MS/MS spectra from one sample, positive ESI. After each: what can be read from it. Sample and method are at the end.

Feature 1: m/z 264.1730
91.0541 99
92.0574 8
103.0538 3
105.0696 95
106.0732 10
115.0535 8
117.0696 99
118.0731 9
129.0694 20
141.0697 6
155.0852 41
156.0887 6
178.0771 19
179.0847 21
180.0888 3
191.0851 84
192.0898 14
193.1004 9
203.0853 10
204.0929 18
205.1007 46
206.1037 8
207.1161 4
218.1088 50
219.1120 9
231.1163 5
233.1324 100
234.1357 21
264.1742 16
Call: Peaks explained: 233.1324 C18H17+, 117.0696 C9H9+, 105.0696 C8H9+, 91.0541 C7H7+. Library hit: Nortriptyline; C19H21N; [M+H]+; CNCCC=C1c2ccccc2CCc2ccccc21. Regioisomers cannot be ruled out by MS2. Belongs to Dibenzocycloheptenes. RT = 697 s

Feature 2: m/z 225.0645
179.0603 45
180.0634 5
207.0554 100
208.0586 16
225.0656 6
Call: Fragment formulas: 207.0554 C13H7N2O+, 179.0603 C12H7N2+. Best structure, with high confidence: phenazine-1-carboxylic acid, O=C(O)c1cccc2nc3ccccc3nc12 (C13H8N2O2, [M+H]+). Likely class: Diazanaphthalenes. Estimated probability 0.95. RT = 724 s.
Structure candidates for C13H8N2O2 [M+H]+, most likely first: phenazine-1-carboxylic acid, O=C(O)c1cccc2nc3ccccc3nc12 0.95; not listed 0.05

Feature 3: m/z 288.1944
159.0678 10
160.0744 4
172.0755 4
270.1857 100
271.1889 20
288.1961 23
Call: The ion is C18H26NO2+. Likely class: Quinolines and derivatives. Estimated probability 1.00. RT = 782 s

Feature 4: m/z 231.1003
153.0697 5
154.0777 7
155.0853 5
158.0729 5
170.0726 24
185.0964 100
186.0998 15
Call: Assigned ions: 185.0964 C13H13O+, 155.0853 C12H11+, 153.0697 C12H9+. Ion C14H15O3+, likely [M+H]+ of C14H14O3; structure open. Likely class: Naphthalenes. Estimated probability 0.97. RT = 783 s

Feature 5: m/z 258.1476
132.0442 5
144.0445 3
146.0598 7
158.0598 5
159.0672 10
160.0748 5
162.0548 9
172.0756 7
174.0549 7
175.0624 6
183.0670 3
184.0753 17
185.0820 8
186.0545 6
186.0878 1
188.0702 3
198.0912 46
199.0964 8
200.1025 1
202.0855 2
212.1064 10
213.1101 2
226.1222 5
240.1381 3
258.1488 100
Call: Peaks explained: 212.1064 C14H14NO+, 198.0912 C13H12NO+, 184.0753 C12H10NO+, 162.0548 C9H8NO2+. C16H20NO2+ fits the precursor and fragments; [M+H]+ of C16H19NO2. Structure not assigned. RT = 785 s

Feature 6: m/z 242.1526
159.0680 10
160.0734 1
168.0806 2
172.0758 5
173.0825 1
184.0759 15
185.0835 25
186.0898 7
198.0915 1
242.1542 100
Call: Tentative: 2-(hept-2-en-1-yl)quinolin-4(1H)-one (C16H19NO, [M+H]+), CCCCC=CCc1cc(=O)c2ccccc2[nH]1, or a close isomer. Belongs to Organoheterocyclic compounds > Quinolines and derivatives. RT = 808 s

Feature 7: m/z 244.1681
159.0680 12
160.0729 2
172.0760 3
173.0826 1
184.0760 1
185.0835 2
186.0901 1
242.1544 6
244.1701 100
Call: The ion is C16H22NO+. Likely class: Quinolines and derivatives. Estimated probability 0.94. RT = 810 s

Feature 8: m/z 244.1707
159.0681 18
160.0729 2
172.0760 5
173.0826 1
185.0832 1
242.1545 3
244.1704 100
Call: Best structure, with high confidence: HHQ, CCCCCCCc1cc(=O)c2ccccc2[nH]1 (C16H21NO, [M+H]+). Likely class: Quinolines and derivatives. Estimated probability 0.92. RT = 811 s.
Structure candidates for C16H21NO [M+H]+, most likely first: HHQ, CCCCCCCc1cc(=O)c2ccccc2[nH]1 0.92; not listed 0.08

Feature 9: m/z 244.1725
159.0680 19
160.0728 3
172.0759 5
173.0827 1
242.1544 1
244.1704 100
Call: No confident match or formula. RT = 812 s

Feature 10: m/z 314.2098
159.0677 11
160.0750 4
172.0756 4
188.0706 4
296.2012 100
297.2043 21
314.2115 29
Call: Tentative composition C20H28NO2+. Likely class: Quinolines and derivatives. Estimated probability 0.90. RT = 841 s

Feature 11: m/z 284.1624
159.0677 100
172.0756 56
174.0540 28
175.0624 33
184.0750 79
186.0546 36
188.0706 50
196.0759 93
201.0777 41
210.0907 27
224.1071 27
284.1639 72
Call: C18H22NO2+ fits the precursor and fragments; [M+H]+ of C18H21NO2. Structure not assigned. RT = 863 s

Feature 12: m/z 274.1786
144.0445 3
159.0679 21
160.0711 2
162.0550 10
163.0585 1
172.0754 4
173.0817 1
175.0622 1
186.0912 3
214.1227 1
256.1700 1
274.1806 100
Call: Assigned ions: 186.0912 C12H12NO+, 172.0754 C11H10NO+, 162.0550 C9H8NO2+, 144.0445 C9H6NO+. Ion C17H24NO2+, likely [M+H]+ of C17H23NO2; structure open. Likely class: Quinolines and derivatives. Estimated probability 0.98. RT = 866 s.
Structure candidates for C17H23NO2 [M+H]+, most likely first: 2-n-octyl-4-hydroxyquinoline N-oxide, CCCCCCCCc1cc(O)c2ccccc2[n+]1[O-] 0.48; 2-heptyl-1-methoxy-4(1H)-quinolinone, CCCCCCCc1cc(=O)c2ccccc2n1OC 0.05; not listed 0.47

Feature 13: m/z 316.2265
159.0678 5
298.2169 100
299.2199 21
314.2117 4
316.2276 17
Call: Ion C20H30NO2+, likely [M+H]+ of C20H29NO2; structure open. Likely class: Quinolines and derivatives. Estimated probability 0.91. RT = 886 s

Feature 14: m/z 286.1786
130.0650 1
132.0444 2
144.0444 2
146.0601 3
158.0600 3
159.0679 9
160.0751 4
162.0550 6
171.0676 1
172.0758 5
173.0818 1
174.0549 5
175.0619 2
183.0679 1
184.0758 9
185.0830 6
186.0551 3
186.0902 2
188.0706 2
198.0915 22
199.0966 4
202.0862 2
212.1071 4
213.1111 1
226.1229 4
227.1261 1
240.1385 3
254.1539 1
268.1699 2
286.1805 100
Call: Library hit: CCCCCC=CCc1c(C)c(O)c2ccccc2[n+]1[O-]; C18H23NO2; [M+H]+. RT = 887 s

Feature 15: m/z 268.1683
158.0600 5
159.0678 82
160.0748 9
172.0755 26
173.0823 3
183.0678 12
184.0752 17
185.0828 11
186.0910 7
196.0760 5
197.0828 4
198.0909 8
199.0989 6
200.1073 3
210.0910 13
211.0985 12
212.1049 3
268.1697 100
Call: Ion C18H22NO+, likely [M+H]+ of C18H21NO; structure open. Likely class: Quinolines and derivatives. Estimated probability 0.92. RT = 888 s.
Structure candidates for C18H21NO [M+H]+, most likely first: 2-nona-3,6-dienyl-1H-quinolin-4-one, CCC=CCC=CCCc1cc(=O)c2ccccc2[nH]1 0.30; not listed 0.70

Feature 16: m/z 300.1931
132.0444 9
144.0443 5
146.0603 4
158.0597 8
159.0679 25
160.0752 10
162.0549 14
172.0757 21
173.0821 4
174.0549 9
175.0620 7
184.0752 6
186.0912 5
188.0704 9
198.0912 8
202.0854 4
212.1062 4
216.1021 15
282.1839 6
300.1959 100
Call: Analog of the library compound (CCCCCC=CCc1c(C)c(O)c2ccccc2[n+]1[O-]); mass difference +14.0157, +CH2. (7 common, 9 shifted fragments) So [M+H]+ of C19H25NO2. The link is tentative. RT = 909 s

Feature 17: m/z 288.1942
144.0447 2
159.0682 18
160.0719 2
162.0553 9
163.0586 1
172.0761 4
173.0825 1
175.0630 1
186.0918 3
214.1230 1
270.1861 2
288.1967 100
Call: Fragment formulas: 186.0918 C12H12NO+, 172.0761 C11H10NO+, 162.0553 C9H8NO2+. The ion is C18H26NO2+. Likely class: Quinolines and derivatives. Estimated probability 1.00. RT = 915 s

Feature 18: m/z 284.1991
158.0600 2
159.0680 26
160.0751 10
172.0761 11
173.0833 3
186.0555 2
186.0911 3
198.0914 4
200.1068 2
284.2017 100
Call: Main product ions: 172.0761 C11H10NO+, 160.0751 C10H10NO+. Ion C19H26NO+, likely [M+H]+ of C19H25NO; structure open. Likely class: Quinolines and derivatives. Estimated probability 0.88. RT = 915 s.
Structure candidates for C19H25NO [M+H]+, most likely first: CCCCCCCC=CCc1cc(=O)c2ccccc2[nH]1 (in silico) 0.10; not listed 0.90

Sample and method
Species: Pseudomonas aeruginosa
Acquired on: maXis
Strain: PA14
Data set: Pseudomonas aeruginosa pooled metabolite extracts
Tags: Pseudomonas aeruginosa
MassIVE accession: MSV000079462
